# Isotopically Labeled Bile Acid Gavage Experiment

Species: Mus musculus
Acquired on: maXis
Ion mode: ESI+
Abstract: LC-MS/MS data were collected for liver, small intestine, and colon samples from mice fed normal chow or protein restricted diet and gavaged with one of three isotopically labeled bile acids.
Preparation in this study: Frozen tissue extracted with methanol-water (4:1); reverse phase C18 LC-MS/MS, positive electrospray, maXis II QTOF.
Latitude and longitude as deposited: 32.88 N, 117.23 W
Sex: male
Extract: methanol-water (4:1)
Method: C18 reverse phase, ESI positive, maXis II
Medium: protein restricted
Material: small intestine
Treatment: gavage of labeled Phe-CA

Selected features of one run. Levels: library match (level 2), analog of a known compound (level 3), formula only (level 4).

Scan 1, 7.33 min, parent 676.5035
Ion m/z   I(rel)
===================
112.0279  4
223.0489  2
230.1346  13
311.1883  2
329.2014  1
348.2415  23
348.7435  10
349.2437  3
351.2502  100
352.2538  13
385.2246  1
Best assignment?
Unknown.

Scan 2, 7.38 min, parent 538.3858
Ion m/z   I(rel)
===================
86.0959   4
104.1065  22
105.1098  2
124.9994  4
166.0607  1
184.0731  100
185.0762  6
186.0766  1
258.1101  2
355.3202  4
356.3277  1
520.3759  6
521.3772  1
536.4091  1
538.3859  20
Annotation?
Lipid: LPC 19:0 (C27H56NO7P, [M+H]+). The spectrum gives chain length, not branching or attachment site.
Peak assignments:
- 104.1065: C5H14NO+
- 184.0731: C5H15NO4P+
- 520.3759: C27H55NO6P+ loss of H2O
- 538.3859: C27H57NO7P+ precursor

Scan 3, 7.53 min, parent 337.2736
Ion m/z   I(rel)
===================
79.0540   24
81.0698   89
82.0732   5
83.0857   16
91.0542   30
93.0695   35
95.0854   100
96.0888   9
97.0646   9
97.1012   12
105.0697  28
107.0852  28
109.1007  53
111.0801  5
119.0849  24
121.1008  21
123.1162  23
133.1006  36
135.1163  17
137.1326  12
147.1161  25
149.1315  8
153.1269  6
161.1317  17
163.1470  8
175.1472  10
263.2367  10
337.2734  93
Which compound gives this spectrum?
Composition C21H37O3+; not identified further. Estimated probability 1.00.
Peak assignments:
- 79.0540: C6H7+
- 81.0698: C6H9+
- 83.0857: C6H11+
- 91.0542: C7H7+
- 93.0695: C7H9+
- 95.0854: C7H11+
- 97.0646: C6H9O+
- 97.1012: C7H13+
- 105.0697: C8H9+
- 107.0852: C8H11+
- 109.1007: C8H13+
- 111.0801: C7H11O+
- 119.0849: C9H11+
- 121.1008: C9H13+
- 123.1162: C9H15+
- 133.1006: C10H13+
- 135.1163: C10H15+
- 137.1326: C10H17+
- 147.1161: C11H15+
- 149.1315: C11H17+
- 153.1269: C10H17O+
- 161.1317: C12H17+
- 163.1470: C12H19+
- 175.1472: C13H19+
- 263.2367: C18H31O+ loss of C3H6O2
- 337.2734: C21H37O3+ precursor

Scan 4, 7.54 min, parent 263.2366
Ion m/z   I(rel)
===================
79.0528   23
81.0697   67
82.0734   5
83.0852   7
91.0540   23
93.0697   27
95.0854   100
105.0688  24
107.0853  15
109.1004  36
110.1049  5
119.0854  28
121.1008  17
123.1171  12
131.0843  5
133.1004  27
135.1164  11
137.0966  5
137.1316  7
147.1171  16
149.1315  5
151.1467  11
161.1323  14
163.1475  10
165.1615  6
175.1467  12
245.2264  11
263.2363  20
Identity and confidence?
Composition C18H31O+; not identified further. Estimated probability 1.00.
Peak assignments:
- 81.0697: C6H9+
- 83.0852: C6H11+
- 91.0540: C7H7+
- 93.0697: C7H9+
- 95.0854: C7H11+
- 105.0688: C8H9+
- 107.0853: C8H11+
- 109.1004: C8H13+
- 119.0854: C9H11+
- 121.1008: C9H13+
- 123.1171: C9H15+
- 131.0843: C10H11+
- 133.1004: C10H13+
- 135.1164: C10H15+
- 137.0966: C9H13O+
- 137.1316: C10H17+
- 147.1171: C11H15+
- 149.1315: C11H17+
- 151.1467: C11H19+
- 161.1323: C12H17+
- 163.1475: C12H19+
- 175.1467: C13H19+ loss of C5H12O
- 245.2264: C18H29+ loss of H2O
- 263.2363: C18H31O+ precursor

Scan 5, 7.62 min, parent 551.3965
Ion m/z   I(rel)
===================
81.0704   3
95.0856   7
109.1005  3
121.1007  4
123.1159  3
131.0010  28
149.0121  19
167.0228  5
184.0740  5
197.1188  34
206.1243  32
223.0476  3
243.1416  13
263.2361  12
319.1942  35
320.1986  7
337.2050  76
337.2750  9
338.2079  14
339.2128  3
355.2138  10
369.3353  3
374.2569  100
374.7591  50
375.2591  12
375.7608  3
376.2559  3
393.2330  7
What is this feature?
Not annotated.

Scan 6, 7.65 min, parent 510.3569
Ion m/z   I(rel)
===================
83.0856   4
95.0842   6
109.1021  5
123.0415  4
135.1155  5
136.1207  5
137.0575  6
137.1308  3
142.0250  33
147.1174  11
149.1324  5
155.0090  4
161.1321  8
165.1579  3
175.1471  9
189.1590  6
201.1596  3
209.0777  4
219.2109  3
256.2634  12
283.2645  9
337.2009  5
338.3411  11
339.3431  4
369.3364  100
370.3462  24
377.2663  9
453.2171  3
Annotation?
Lipid: LPE 20:0 (C25H52NO7P, [M+H]+). Branching and the place of the chain on the backbone are not determined.
Peak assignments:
- 83.0856: C6H11+
- 95.0842: C7H11+
- 135.1155: C10H15+
- 142.0250: C2H9NO4P+
- 149.1324: C11H17+
- 155.0090: C3H8O5P+
- 161.1321: C12H17+
- 175.1471: C13H19+
- 256.2634: C16H34NO+
- 338.3411: C22H44NO+
- 369.3364: C23H45O3+
- 377.2663: C23H37O4+

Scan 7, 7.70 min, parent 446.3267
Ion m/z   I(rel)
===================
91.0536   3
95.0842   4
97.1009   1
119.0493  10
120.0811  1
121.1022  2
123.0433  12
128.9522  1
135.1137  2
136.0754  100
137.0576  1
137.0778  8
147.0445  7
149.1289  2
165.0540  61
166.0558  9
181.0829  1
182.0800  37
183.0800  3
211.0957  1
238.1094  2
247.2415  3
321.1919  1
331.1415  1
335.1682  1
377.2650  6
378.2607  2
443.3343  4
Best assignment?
Composition C27H44NO4+; not identified further. Estimated probability 1.00.
Peak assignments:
- 119.0493: C8H7O+
- 123.0433: C7H7O2+
- 136.0754: C8H10NO+
- 147.0445: C9H7O2+
- 165.0540: C9H9O3+
- 182.0800: C9H12NO3+

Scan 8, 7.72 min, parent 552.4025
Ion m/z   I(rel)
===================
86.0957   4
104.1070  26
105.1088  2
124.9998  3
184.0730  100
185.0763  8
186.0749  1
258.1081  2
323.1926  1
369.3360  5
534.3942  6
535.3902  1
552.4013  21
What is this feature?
Fragments are those of a lysophosphatidylcholine. Mass fits LPC 20:0, C28H58NO7P, as [M+H]+. The spectrum gives chain length, not branching or attachment site.
Peak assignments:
- 86.0957: C5H12N+
- 104.1070: C5H14NO+
- 184.0730: C5H15NO4P+
- 369.3360: C23H45O3+
- 552.4013: C28H59NO7P+ precursor

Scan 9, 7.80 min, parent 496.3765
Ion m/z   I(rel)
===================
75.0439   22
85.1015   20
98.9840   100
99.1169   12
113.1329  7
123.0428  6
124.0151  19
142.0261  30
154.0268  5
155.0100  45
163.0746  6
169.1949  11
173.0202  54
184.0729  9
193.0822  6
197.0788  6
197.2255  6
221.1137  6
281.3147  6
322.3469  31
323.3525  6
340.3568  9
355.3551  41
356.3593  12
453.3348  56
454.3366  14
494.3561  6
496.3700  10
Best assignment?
Composition C25H55NO6P+; not identified further. Estimated probability 1.00.
Peak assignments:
- 75.0439: C3H7O2+
- 85.1015: C6H13+
- 98.9840: H4O4P+
- 99.1169: C7H15+
- 113.1329: C8H17+
- 123.0428: C7H7O2+
- 124.0151: C2H7NO3P+
- 142.0261: C2H9NO4P+
- 154.0268: C3H9NO4P+
- 155.0100: C3H8O5P+
- 163.0746: C10H11O2+
- 169.1949: C12H25+
- 173.0202: C3H10O6P+
- 184.0729: C5H15NO4P+
- 197.2255: C14H29+
- 322.3469: C22H44N+
- 340.3568: C22H46NO+
- 355.3551: C23H47O2+
- 496.3700: C25H55NO6P+ precursor

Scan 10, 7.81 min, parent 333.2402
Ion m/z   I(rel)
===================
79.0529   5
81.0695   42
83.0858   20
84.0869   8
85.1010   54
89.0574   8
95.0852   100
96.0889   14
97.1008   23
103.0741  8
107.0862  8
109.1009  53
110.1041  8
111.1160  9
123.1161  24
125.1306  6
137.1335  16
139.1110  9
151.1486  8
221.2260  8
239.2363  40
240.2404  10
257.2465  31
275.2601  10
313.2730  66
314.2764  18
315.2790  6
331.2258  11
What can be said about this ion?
Composition C21H33O3+; not identified further. Estimated probability 0.99.
Peak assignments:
- 81.0695: C6H9+
- 83.0858: C6H11+
- 85.1010: C6H13+
- 95.0852: C7H11+
- 97.1008: C7H13+
- 103.0741: C5H11O2+
- 109.1009: C8H13+
- 111.1160: C8H15+
- 123.1161: C9H15+
- 139.1110: C9H15O+
- 151.1486: C11H19+
- 221.2260: C16H29+

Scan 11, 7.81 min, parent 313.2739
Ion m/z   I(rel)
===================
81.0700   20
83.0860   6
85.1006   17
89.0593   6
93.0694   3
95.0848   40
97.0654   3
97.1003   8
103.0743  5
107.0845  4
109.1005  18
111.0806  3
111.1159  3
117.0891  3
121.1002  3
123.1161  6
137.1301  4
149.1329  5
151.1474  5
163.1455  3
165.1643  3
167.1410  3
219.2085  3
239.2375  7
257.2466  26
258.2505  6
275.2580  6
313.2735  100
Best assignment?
Composition C19H37O3+; not identified further. Estimated probability 1.00.
Peak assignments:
- 81.0700: C6H9+
- 83.0860: C6H11+
- 85.1006: C6H13+
- 93.0694: C7H9+
- 95.0848: C7H11+
- 97.0654: C6H9O+
- 97.1003: C7H13+
- 103.0743: C5H11O2+
- 107.0845: C8H11+
- 109.1005: C8H13+
- 111.0806: C7H11O+
- 111.1159: C8H15+
- 121.1002: C9H13+
- 123.1161: C9H15+
- 149.1329: C11H17+
- 151.1474: C11H19+
- 257.2466: C16H33O2+ loss of C3H4O
- 275.2580: C16H35O3+ loss of C3H2
- 313.2735: C19H37O3+ precursor

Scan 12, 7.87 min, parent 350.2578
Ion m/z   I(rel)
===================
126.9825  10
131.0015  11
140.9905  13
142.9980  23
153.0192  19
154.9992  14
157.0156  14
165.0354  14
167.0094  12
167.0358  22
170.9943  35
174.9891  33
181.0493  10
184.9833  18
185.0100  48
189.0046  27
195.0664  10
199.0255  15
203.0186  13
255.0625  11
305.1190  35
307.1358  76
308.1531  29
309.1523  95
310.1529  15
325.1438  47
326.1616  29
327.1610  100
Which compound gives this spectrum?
Unassigned.

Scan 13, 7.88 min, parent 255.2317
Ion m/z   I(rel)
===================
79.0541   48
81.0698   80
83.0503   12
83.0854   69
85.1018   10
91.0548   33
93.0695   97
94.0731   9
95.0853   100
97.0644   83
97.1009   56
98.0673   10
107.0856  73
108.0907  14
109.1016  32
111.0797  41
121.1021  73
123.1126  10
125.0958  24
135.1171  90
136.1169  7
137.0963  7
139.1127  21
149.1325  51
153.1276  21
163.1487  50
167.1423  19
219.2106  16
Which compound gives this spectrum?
Composition C16H31O2+; not identified further. Estimated probability 1.00.
Peak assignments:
- 79.0541: C6H7+
- 81.0698: C6H9+
- 83.0854: C6H11+
- 85.1018: C6H13+
- 91.0548: C7H7+
- 93.0695: C7H9+
- 95.0853: C7H11+
- 97.0644: C6H9O+
- 97.1009: C7H13+
- 107.0856: C8H11+
- 109.1016: C8H13+
- 111.0797: C7H11O+
- 125.0958: C8H13O+
- 135.1171: C10H15+
- 137.0963: C9H13O+
- 153.1276: C10H17O+
- 167.1423: C11H19O+ loss of C5H12O
- 219.2106: C16H27+ loss of 2 H2O

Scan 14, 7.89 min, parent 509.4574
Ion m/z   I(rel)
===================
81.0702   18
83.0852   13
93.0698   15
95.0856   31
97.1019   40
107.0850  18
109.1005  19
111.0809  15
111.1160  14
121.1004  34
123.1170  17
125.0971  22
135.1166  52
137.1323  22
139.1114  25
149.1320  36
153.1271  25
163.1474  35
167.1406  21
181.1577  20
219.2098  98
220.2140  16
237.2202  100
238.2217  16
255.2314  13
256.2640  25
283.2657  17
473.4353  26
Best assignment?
Composition C32H61O4+; not identified further. Estimated probability 1.00.
Peak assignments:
- 81.0702: C6H9+
- 83.0852: C6H11+
- 93.0698: C7H9+
- 95.0856: C7H11+
- 97.1019: C7H13+
- 107.0850: C8H11+
- 109.1005: C8H13+
- 111.0809: C7H11O+
- 111.1160: C8H15+
- 121.1004: C9H13+
- 123.1170: C9H15+
- 135.1166: C10H15+
- 137.1323: C10H17+
- 139.1114: C9H15O+
- 149.1320: C11H17+
- 153.1271: C10H17O+
- 163.1474: C12H19+
- 181.1577: C12H21O+
- 219.2098: C16H27+
- 237.2202: C16H29O+
- 255.2314: C16H31O2+
- 473.4353: C32H57O2+ loss of 2 H2O

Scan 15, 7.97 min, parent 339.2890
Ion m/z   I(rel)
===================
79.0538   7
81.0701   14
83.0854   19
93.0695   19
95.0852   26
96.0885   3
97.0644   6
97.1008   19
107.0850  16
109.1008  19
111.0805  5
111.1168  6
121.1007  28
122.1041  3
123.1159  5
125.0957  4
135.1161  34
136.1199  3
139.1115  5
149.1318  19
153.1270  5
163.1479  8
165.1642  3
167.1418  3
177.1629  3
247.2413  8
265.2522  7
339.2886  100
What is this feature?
Composition C21H39O3+; not identified further. Estimated probability 1.00.
Peak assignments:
- 79.0538: C6H7+
- 81.0701: C6H9+
- 83.0854: C6H11+
- 93.0695: C7H9+
- 95.0852: C7H11+
- 97.0644: C6H9O+
- 97.1008: C7H13+
- 107.0850: C8H11+
- 109.1008: C8H13+
- 111.0805: C7H11O+
- 111.1168: C8H15+
- 121.1007: C9H13+
- 123.1159: C9H15+
- 125.0957: C8H13O+
- 135.1161: C10H15+
- 139.1115: C9H15O+
- 149.1318: C11H17+
- 153.1270: C10H17O+
- 163.1479: C12H19+
- 165.1642: C12H21+
- 167.1418: C11H19O+
- 177.1629: C13H21+
- 247.2413: C18H31+ loss of C3H8O3
- 265.2522: C18H33O+ loss of C3H6O2
- 339.2886: C21H39O3+ precursor

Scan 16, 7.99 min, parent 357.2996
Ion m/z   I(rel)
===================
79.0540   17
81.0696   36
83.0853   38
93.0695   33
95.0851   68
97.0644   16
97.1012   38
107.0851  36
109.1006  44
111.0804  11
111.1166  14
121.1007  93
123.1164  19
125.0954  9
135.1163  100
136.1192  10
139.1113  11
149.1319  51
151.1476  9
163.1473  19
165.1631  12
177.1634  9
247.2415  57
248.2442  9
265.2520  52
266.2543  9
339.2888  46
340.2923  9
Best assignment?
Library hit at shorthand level: MG 18:1 | C21H40O4 | [M+H]+. Double-bond position and branching are not determined.
Peak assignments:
- 81.0696: C6H9+
- 83.0853: C6H11+
- 93.0695: C7H9+
- 95.0851: C7H11+
- 97.0644: C6H9O+
- 97.1012: C7H13+
- 107.0851: C8H11+
- 109.1006: C8H13+
- 111.0804: C7H11O+
- 111.1166: C8H15+
- 121.1007: C9H13+
- 123.1164: C9H15+
- 125.0954: C8H13O+
- 135.1163: C10H15+
- 139.1113: C9H15O+
- 149.1319: C11H17+
- 151.1476: C11H19+
- 163.1473: C12H19+
- 165.1631: C12H21+
- 177.1634: C13H21+
- 247.2415: C18H31+
- 265.2520: C18H33O+ loss of C3H8O3
- 339.2888: C21H39O3+ loss of H2O

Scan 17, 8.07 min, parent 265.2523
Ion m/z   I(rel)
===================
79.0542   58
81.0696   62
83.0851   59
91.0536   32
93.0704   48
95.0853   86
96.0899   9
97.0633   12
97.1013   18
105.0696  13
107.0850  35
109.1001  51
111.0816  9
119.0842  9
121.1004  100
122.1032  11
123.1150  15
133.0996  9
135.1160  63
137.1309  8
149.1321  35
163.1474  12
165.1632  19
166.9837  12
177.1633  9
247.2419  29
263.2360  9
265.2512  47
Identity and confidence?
Composition C18H33O+; not identified further. Estimated probability 1.00.
Peak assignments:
- 79.0542: C6H7+
- 81.0696: C6H9+
- 83.0851: C6H11+
- 91.0536: C7H7+
- 93.0704: C7H9+
- 95.0853: C7H11+
- 97.1013: C7H13+
- 105.0696: C8H9+
- 107.0850: C8H11+
- 109.1001: C8H13+
- 119.0842: C9H11+
- 121.1004: C9H13+
- 135.1160: C10H15+
- 149.1321: C11H17+
- 163.1474: C12H19+
- 165.1632: C12H21+
- 177.1633: C13H21+ loss of C5H12O
- 247.2419: C18H31+ loss of H2O
- 265.2512: C18H33O+ precursor

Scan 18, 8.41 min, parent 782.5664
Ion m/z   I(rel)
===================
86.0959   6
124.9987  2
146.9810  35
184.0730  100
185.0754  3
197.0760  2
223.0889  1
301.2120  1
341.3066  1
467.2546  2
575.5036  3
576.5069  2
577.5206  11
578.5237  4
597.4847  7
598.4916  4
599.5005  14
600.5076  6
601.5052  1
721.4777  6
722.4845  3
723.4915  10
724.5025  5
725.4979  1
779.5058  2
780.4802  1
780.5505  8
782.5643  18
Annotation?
Composition C42H82NNaO8P+; not identified further. Estimated probability 0.97.
Peak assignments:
- 86.0959: C5H12N+
- 146.9810: C2H5NaO4P+
- 577.5206: C40H67NO+•
- 723.4915: C39H73NaO8P+ loss of C3H9N
- 782.5643: C42H82NNaO8P+ precursor

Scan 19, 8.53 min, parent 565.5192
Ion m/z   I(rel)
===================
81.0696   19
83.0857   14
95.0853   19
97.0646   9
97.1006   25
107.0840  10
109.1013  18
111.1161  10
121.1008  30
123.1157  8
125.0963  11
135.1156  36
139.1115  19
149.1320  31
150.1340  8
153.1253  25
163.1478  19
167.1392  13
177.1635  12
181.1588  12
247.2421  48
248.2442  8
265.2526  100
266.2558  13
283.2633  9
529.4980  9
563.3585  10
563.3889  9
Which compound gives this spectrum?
Composition C36H69O4+; not identified further. Class: Fatty Acyls. Estimated probability 1.00.
Peak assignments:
- 81.0696: C6H9+
- 83.0857: C6H11+
- 95.0853: C7H11+
- 97.0646: C6H9O+
- 97.1006: C7H13+
- 109.1013: C8H13+
- 111.1161: C8H15+
- 121.1008: C9H13+
- 123.1157: C9H15+
- 125.0963: C8H13O+
- 135.1156: C10H15+
- 139.1115: C9H15O+
- 149.1320: C11H17+
- 163.1478: C12H19+
- 177.1635: C13H21+
- 181.1588: C12H21O+
- 247.2421: C18H31+
- 265.2526: C18H33O+
- 283.2633: C18H35O2+
- 529.4980: C36H65O2+ loss of 2 H2O

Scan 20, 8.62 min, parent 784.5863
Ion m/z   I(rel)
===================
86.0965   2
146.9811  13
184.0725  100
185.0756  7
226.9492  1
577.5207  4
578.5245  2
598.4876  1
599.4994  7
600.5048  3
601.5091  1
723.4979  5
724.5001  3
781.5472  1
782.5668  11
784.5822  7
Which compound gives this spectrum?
C44H83NO8P+; most likely C44H82NO8P as [M+H]+. No structure assigned. Estimated probability 0.98.
Peak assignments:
- 184.0725: C5H15NO4P+
- 599.4994: C39H67O4+
- 784.5822: C44H83NO8P+ precursor

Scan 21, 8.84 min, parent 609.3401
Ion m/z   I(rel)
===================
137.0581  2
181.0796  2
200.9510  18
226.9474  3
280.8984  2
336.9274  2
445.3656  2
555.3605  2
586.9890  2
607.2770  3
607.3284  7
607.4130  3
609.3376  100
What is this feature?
Not annotated.

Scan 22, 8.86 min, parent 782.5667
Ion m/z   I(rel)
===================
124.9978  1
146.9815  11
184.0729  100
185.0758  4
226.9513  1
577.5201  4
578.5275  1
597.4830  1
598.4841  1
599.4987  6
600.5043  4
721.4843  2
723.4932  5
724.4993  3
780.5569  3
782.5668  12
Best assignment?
PC 34:1, C42H82NO8P, [M+Na]+ (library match).
Peak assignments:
- 146.9815: C2H5NaO4P+
- 599.4987: C37H68NaO4+
- 723.4932: C39H73NaO8P+ loss of C3H9N
- 782.5668: C42H82NNaO8P+ precursor
